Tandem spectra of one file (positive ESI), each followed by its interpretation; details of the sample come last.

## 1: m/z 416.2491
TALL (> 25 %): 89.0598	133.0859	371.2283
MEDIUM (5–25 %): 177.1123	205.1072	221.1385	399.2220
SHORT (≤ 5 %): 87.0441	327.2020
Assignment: Ion C17H38NO10+, likely [M+NH4]+ of C17H34O10; structure open. (p = 0.93). Retention time: 139 s.
Possible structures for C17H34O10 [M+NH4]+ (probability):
  O=COCCOCCOCCOCCOCCOCCOCCOCCO (in silico) 20%
  other 80%
Peak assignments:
  399.2220 C17H35O10+ (NH3 lost)
  371.2283 C16H35O9+ (CH3NO lost)
  221.1385 C10H21O5+
  205.1072 C9H17O5+
  177.1123 C8H17O4+
  133.0859 C6H13O3+
  89.0598 C4H9O2+

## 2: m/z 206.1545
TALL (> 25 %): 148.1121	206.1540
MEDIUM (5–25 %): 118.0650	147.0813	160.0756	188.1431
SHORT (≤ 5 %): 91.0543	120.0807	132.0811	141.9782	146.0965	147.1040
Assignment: Composition C13H20NO+; not identified further. (p = 0.99). Retention time: 132 s.
Peak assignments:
  206.1540 precursor
  188.1431 C13H18N+ (H2O lost)
  148.1121 C10H14N+ (C3H6O lost)
  147.0813 C10H11O+ (C3H9N lost)
  146.0965 C10H12N+ (C3H8O lost)
  132.0811 C9H10N+ (C4H10O lost)
  118.0650 C8H8N+ (C5H12O lost)

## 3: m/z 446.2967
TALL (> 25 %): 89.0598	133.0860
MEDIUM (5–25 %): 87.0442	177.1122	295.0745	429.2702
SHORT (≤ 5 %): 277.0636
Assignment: Ion C19H44NO10+, likely [M+NH4]+ of C19H40O10; structure open. Likely class: Organooxygen compounds. (p = 0.98). Retention time: 140 s.
Possible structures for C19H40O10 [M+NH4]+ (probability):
  CC(O)COCCOCCOCCOCCOCCOCCOCCOCCO 27%
  CC(CO)OCCOCCOCCOCCOCCOCCOCCOCCO (in silico) 9%
  nonaethylene glycol monomethyl ether, COCCOCCOCCOCCOCCOCCOCCOCCOCCO 7%
  OCCCOCCOCCOCCOCCOCCOCCOCCOCCO (in silico) 4%
  other 53%
Peak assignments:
  429.2702 C19H41O10+ (NH3 lost)
  177.1122 C8H17O4+
  133.0860 C6H13O3+
  89.0598 C4H9O2+
  87.0442 C4H7O2+

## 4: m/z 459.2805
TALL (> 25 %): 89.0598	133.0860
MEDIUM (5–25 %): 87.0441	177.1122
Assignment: [M+H]+ of C20H42O11: decaethylene glycol, OCCOCCOCCOCCOCCOCCOCCOCCOCCOCCO. Likely class: Organooxygen compounds. (p = 0.92). Retention time: 135 s.
Possible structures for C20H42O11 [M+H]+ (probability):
  decaethylene glycol, OCCOCCOCCOCCOCCOCCOCCOCCOCCOCCO 92%
  other 8%
Peak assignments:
  177.1122 C8H17O4+ (*CCOCCOCCOCCO)
  133.0860 C6H13O3+ (*CCOCCOCCO)
  89.0598 C4H9O2+ (*CCOCCO)
  87.0441 C4H7O2+

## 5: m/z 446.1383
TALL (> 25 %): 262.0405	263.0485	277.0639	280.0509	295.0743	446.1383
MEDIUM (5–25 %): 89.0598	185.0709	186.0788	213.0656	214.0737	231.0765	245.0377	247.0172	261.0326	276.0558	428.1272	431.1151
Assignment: Composition C21H24N3O6S+; not identified further. (p = 0.96). Retention time: 136 s.
Peak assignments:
  446.1383 precursor
  428.1272 C21H22N3O5S+ (H2O lost)
  295.0743 C13H15N2O4S+
  277.0639 C13H13N2O3S+
  262.0405 C12H10N2O3S+•
  261.0326 C12H9N2O3S+
  247.0172 C11H7N2O3S+
  231.0765 C12H11N2O3+
  213.0656 C12H9N2O2+
  186.0788 C11H10N2O+•
  185.0709 C11H9N2O+

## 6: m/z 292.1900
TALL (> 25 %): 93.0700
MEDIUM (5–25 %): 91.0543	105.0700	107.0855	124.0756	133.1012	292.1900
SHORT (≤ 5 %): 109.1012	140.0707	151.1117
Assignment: Composition C17H26NO3+; not identified further. (p = 0.90). Retention time: 142 s.
Peak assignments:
  292.1900 precursor
  140.0707 C7H10NO2+
  133.1012 C10H13+
  124.0756 C7H10NO+
  107.0855 C8H11+
  105.0700 C8H9+
  93.0700 C7H9+
  91.0543 C7H7+

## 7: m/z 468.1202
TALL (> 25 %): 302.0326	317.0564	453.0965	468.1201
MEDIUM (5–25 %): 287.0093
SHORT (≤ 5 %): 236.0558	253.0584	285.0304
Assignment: Composition C21H23N3NaO6S+; not identified further. Another ion of the same compound would help confirm this. (p = 0.94). Retention time: 135 s.
Peak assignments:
  468.1201 precursor
  453.0965 C20H20N3NaO6S+•
  253.0584 C12H10N2NaO3+

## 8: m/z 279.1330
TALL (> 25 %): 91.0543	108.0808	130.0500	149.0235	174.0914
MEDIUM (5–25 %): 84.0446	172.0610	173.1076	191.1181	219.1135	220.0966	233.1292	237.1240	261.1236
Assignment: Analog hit: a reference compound | CC(=O)NC(CCC(=O)O)C(=O)NCCc1ccc(O)cc1 | [M+H]+ | delta -30.0106 | -CH2O. Likely C14H18N2O4, observed as [M+H]+. The scaffold is a hypothesis. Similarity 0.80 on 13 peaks. Retention time: 132 s.
Peak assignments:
  237.1240 C12H17N2O3+ (C2H2O lost)
  233.1292 C13H17N2O2+ (CH2O2 lost)
  220.0966 C12H14NO3+ (C2H5NO lost)
  219.1135 C12H15N2O2+ (C2H4O2 lost)
  191.1181 C11H15N2O+ (C3H4O3 lost)
  174.0914 C11H12NO+
  173.1076 C11H13N2+
  172.0610 C7H10NO4+
  130.0500 C5H8NO3+
  108.0808 C7H10N+
  91.0543 C7H7+
  84.0446 C4H6NO+

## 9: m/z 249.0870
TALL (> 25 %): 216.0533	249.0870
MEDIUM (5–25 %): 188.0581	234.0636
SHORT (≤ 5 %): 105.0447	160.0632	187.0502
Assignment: Ion C12H13N2O4+, likely [M+H]+ of C12H12N2O4; structure open. (p = 0.98). Retention time: 134 s.
Peak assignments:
  249.0870 precursor
  234.0636 C11H10N2O4+•
  216.0533 C11H8N2O3+•
  188.0581 C10H8N2O2+•
  187.0502 C10H7N2O2+ (C2H6O2 lost)

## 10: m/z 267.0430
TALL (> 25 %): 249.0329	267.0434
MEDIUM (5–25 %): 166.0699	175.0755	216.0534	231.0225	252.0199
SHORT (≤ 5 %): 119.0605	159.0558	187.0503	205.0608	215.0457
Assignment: Ion C11H11N2O4S+, likely [M+H]+ of C11H10N2O4S; structure open. (p = 0.90). Retention time: 137 s.
Possible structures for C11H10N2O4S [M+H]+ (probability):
  macrophilone E, O=C1C2=C(C(=O)c3c(CO)c[nH]c31)[S+]([O-])CCN2 32%
  2-(dimethylamino)-5-isothiocyanatoterephthalic acid, CN(C)c1cc(C(=O)O)c(N=C=S)cc1C(=O)O 7%
  other 61%
Peak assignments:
  267.0434 precursor
  252.0199 C10H8N2O4S+•
  249.0329 C11H9N2O3S+ (H2O lost)
  231.0225 C11H7N2O2S+ (2 H2O lost)
  175.0755 C11H11O2+ (N2O2S lost)
  159.0558 C9H7N2O+
  119.0605 C7H7N2+

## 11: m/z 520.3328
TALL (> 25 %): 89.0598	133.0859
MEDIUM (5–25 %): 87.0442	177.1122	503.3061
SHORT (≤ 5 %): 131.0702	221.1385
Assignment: Neutral formula C22H46O12 ([M+NH4]+); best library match undecaethylene glycol, SMILES OCCOCCOCCOCCOCCOCCOCCOCCOCCOCCOCCO. Belongs to Organic oxygen compounds / Organooxygen compounds. Retention time: 140 s.
Peak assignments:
  503.3061 C22H47O12+ (NH3 lost)
  221.1385 C10H21O5+ (*CCOCCOCCOCCOCCO)
  177.1122 C8H17O4+ (*CCOCCOCCOCCO)
  133.0859 C6H13O3+ (*CCOCCOCCO)
  131.0702 C6H11O3+
  89.0598 C4H9O2+ (*CCOCCO)
  87.0442 C4H7O2+

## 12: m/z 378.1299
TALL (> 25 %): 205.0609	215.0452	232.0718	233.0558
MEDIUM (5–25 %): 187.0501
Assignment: Ion C17H20N3O7+, likely [M+H]+ of C17H19N3O7; structure open. Likely class: Pyridines and derivatives. (p = 0.95). Retention time: 140 s.
Possible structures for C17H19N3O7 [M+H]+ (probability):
  Cyanogriside F, CC1OC(Oc2cc(C=NO)nc(-c3ccccn3)c2O)C(O)C(O)C1O 12%
  other 88%
Peak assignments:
  233.0558 C11H9N2O4+
  232.0718 C11H10N3O3+
  215.0452 C11H7N2O3+
  205.0609 C10H9N2O3+
  187.0501 C10H7N2O2+

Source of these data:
Source: Amycolatopsis
Acquired on: Q-Exactive
Preparation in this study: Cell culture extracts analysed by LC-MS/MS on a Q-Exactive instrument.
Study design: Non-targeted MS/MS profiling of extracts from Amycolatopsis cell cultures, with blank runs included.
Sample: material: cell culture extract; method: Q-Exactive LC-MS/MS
Project: Amycolatopsis Extracts
Tags: Amycolatopsis, LC-MS/MS, extracts
MassIVE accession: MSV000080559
